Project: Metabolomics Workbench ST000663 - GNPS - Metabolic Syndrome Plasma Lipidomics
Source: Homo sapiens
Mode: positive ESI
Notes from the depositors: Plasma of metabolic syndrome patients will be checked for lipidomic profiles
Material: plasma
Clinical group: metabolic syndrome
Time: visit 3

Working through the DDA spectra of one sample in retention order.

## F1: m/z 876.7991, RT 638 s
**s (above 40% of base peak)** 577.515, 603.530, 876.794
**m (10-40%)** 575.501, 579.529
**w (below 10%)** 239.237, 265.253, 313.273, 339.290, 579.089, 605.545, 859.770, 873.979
Lipid: TG 52:2 (C55H102O6, [M+NH4]+).
Peaks: m/z 876.794 C55H106NO6+ (precursor); m/z 859.770 C55H103O6+ loss of NH3; m/z 575.501 C37H67O4+; m/z 265.253 C18H33O+

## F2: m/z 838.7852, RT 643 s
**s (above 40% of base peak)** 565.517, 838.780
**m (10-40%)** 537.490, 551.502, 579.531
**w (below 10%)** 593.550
Level 3: TG 49:0 | C52H100O6 | [M+NH4]+. Sum composition; the individual chains are not resolved.
Peaks: m/z 838.780 C52H104NO6+ (precursor); m/z 593.550 C38H73O4+; m/z 579.531 C37H71O4+; m/z 565.517 C36H69O4+; m/z 551.502 C35H67O4+; m/z 537.490 C34H65O4+

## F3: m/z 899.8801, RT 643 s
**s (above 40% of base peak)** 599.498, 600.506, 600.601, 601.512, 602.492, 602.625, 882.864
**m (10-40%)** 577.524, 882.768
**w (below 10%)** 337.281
Not annotated.

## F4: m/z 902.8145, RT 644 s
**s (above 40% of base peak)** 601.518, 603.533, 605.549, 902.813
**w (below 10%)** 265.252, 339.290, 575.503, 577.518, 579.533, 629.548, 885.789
triacylglycerol; TG 54:3; C57H104O6; [M+NH4]+.
Peaks: m/z 902.813 C57H108NO6+ (precursor); m/z 885.789 C57H105O6+ loss of NH3; m/z 629.548 C41H73O4+; m/z 605.549 C39H73O4+; m/z 603.533 C39H71O4+; m/z 601.518 C39H69O4+; m/z 577.518 C37H69O4+

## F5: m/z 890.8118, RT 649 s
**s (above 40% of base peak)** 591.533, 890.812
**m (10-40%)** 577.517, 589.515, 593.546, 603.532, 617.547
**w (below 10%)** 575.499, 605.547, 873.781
Lipid: TG 53:2 (C56H104O6, [M+NH4]+).
Peaks: m/z 890.812 C56H108NO6+ (precursor); m/z 617.547 C40H73O4+; m/z 605.547 C39H73O4+; m/z 603.532 C39H71O4+; m/z 591.533 C38H71O4+; m/z 589.515 C38H69O4+; m/z 577.517 C37H69O4+

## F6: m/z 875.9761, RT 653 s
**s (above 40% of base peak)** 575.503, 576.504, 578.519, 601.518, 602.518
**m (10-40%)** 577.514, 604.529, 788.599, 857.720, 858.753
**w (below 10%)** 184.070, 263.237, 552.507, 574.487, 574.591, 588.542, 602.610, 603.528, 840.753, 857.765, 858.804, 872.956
No annotation.

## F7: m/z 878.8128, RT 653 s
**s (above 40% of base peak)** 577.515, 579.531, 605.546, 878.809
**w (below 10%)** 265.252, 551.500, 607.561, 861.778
Lipid: TG 52:1 (C55H104O6, [M+NH4]+).
Peaks: m/z 878.809 C55H108NO6+ (precursor); m/z 577.515 C37H69O4+

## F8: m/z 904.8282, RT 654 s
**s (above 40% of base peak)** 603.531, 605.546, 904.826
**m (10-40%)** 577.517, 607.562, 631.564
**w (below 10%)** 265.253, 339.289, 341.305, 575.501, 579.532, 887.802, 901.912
Level 3: TG 54:2 | C57H106O6 | [M+NH4]+.
Peaks: m/z 904.826 C57H110NO6+ (precursor); m/z 887.802 C57H107O6+ loss of NH3; m/z 631.564 C41H75O4+; m/z 603.531 C39H71O4+; m/z 577.517 C37H69O4+; m/z 575.501 C37H67O4+; m/z 265.253 C18H33O+

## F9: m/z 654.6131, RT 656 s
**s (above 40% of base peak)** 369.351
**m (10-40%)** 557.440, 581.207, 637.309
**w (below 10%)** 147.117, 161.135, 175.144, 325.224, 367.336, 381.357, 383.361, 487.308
[M+NH4]+ of CE 17:1, C44H76O2 (rule-based lipid annotation).
Peaks: m/z 369.351 C27H45+

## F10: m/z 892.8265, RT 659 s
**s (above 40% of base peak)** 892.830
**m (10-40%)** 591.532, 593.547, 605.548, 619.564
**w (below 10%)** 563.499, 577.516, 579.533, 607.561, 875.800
Lipid: TG 53:1 (C56H106O6, [M+NH4]+).
Peaks: m/z 892.830 C56H110NO6+ (precursor); m/z 619.564 C40H75O4+; m/z 605.548 C39H73O4+; m/z 593.547 C38H73O4+; m/z 591.532 C38H71O4+; m/z 579.533 C37H71O4+; m/z 577.516 C37H69O4+

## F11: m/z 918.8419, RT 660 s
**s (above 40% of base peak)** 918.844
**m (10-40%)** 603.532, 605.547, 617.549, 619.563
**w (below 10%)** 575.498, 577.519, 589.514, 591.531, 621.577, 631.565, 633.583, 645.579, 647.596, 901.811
triacylglycerol; TG 55:2; C58H108O6; [M+NH4]+. Sum composition; the individual chains are not resolved.
Peaks: m/z 918.844 C58H112NO6+ (precursor); m/z 645.579 C42H77O4+; m/z 631.565 C41H75O4+; m/z 619.563 C40H75O4+; m/z 617.549 C40H73O4+; m/z 605.547 C39H73O4+; m/z 603.532 C39H71O4+; m/z 577.519 C37H69O4+

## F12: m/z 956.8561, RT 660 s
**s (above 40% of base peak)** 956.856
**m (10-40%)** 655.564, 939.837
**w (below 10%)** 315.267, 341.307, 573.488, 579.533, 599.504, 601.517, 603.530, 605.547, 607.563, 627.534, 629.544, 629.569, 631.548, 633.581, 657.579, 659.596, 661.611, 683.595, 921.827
[M+NH4]+ of TG 58:4, C61H110O6 (rule-based lipid annotation).
Peaks: m/z 956.856 C61H114NO6+ (precursor); m/z 939.837 C61H111O6+ loss of NH3; m/z 921.827 C61H109O5+ loss of H2O + NH3; m/z 683.595 C45H79O4+; m/z 661.611 C43H81O4+; m/z 659.596 C43H79O4+; m/z 657.579 C43H77O4+; m/z 655.564 C43H75O4+; m/z 633.581 C41H77O4+; m/z 629.569 C38H77O6+; m/z 627.534 C41H71O4+; m/z 607.563 C39H75O4+; m/z 605.547 C39H73O4+; m/z 601.517 C39H69O4+; m/z 599.504 C39H67O4+; m/z 579.533 C37H71O4+; m/z 573.488 C37H65O4+; m/z 341.307 C21H41O3+; m/z 315.267 C22H35O+

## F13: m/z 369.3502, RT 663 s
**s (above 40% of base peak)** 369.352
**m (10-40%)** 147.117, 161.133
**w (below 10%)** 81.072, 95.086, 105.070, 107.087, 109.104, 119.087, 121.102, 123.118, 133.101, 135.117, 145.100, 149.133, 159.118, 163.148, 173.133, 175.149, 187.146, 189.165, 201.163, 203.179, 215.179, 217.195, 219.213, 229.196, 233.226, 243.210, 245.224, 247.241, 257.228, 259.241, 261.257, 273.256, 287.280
Ion formula C27H45+; adduct and structure open. Class: Steroids and steroid derivatives.
Peaks: m/z 369.352 C27H45+ (precursor); m/z 273.256 C20H33+ loss of C7H12; m/z 261.257 C19H33+; m/z 259.241 C19H31+; m/z 257.228 C19H29+; m/z 247.241 C18H31+; m/z 243.210 C18H27+; m/z 233.226 C17H29+; m/z 229.196 C17H25+; m/z 219.213 C16H27+; m/z 217.195 C16H25+; m/z 215.179 C16H23+; m/z 203.179 C15H23+; m/z 201.163 C15H21+; m/z 189.165 C14H21+; m/z 175.149 C13H19+; m/z 173.133 C13H17+; m/z 163.148 C12H19+; m/z 161.133 C12H17+; m/z 159.118 C12H15+; m/z 149.133 C11H17+; m/z 147.117 C11H15+; m/z 145.100 C11H13+; m/z 135.117 C10H15+; m/z 133.101 C10H13+; m/z 121.102 C9H13+; m/z 119.087 C9H11+; m/z 107.087 C8H11+; m/z 105.070 C8H9+; m/z 95.086 C7H11+

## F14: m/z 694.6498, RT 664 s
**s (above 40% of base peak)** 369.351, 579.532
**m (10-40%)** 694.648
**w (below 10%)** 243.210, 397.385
[M+NH4]+ of CE 20:2, C47H80O2 (rule-based lipid annotation).
Peaks: m/z 694.648 C47H84NO2+ (precursor); m/z 397.385 C29H49+; m/z 369.351 C27H45+

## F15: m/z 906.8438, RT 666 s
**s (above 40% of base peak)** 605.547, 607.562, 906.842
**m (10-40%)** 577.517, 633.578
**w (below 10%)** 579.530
Lipid: TG 54:1 (C57H108O6, [M+NH4]+).
Peaks: m/z 906.842 C57H112NO6+ (precursor); m/z 633.578 C41H77O4+; m/z 607.562 C39H75O4+; m/z 605.547 C39H73O4+; m/z 577.517 C37H69O4+

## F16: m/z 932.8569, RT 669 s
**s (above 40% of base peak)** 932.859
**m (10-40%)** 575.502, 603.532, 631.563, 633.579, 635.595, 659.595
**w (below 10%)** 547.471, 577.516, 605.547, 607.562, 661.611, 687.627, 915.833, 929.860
triacylglycerol; TG 56:2; C59H110O6; [M+NH4]+.
Peaks: m/z 932.859 C59H114NO6+ (precursor); m/z 915.833 C59H111O6+ loss of NH3; m/z 661.611 C43H81O4+; m/z 659.595 C43H79O4+; m/z 635.595 C41H79O4+; m/z 633.579 C41H77O4+; m/z 631.563 C41H75O4+; m/z 607.562 C39H75O4+; m/z 605.547 C39H73O4+; m/z 603.532 C39H71O4+; m/z 577.516 C37H69O4+; m/z 575.502 C37H67O4+

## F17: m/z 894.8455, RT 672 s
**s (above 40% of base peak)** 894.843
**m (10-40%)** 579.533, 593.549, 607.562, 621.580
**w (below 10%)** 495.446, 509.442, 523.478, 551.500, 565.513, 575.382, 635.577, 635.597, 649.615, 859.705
Lipid: TG 53:0 (C56H108O6, [M+NH4]+).
Peaks: m/z 894.843 C56H112NO6+ (precursor); m/z 649.615 C42H81O4+; m/z 621.580 C40H77O4+; m/z 607.562 C39H75O4+; m/z 593.549 C38H73O4+; m/z 579.533 C37H71O4+; m/z 551.500 C35H67O4+

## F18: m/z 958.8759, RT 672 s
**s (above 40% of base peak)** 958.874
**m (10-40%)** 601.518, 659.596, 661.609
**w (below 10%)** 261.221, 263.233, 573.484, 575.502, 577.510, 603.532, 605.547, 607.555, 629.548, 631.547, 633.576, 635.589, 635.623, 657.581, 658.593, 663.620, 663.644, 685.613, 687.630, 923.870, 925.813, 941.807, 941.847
triacylglycerol; TG 58:3; C61H112O6; [M+NH4]+.
Peaks: m/z 958.874 C61H116NO6+ (precursor); m/z 941.847 C61H113O6+ loss of NH3; m/z 687.630 C45H83O4+; m/z 685.613 C45H81O4+; m/z 661.609 C43H81O4+; m/z 659.596 C43H79O4+; m/z 657.581 C43H77O4+; m/z 629.548 C41H73O4+; m/z 603.532 C39H71O4+; m/z 601.518 C39H69O4+; m/z 575.502 C37H67O4+
